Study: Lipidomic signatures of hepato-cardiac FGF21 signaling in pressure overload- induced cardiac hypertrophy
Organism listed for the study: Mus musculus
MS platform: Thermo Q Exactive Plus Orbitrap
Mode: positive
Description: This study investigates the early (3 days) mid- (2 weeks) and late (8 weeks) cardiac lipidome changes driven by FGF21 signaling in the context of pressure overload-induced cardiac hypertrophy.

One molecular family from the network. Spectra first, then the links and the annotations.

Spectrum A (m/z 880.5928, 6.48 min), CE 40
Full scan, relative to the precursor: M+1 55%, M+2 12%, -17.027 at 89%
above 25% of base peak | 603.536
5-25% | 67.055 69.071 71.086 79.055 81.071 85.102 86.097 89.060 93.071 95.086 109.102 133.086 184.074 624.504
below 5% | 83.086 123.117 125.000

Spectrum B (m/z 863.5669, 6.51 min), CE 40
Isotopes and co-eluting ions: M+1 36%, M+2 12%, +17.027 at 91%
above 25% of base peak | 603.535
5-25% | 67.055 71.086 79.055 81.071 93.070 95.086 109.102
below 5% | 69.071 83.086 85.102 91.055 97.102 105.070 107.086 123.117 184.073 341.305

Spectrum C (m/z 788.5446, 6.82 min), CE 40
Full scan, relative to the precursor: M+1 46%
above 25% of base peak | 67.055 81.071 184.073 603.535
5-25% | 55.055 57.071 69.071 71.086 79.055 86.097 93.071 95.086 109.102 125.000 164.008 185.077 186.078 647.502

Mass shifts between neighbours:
B to A: +17.026, +H3N
C to A: +92.048, +C3H8O3

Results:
A: Assigned ions: 81.071 C6H9+, 67.055 C5H7+. Lipid: PI 36:2 (C45H83O13P, [M+NH4]+). Sum composition; the individual chains are not resolved.
B: Assigned ions: 603.535 C39H71O4+, 109.102 C8H13+, 95.086 C7H11+, 81.071 C6H9+, 71.086 C5H11+, 67.055 C5H7+. Likely formula C45H83O13P ([M+H]+, ion C45H84O13P+).
C: Level 3: PS 36:2 | C42H78NO10P | [M+H]+.
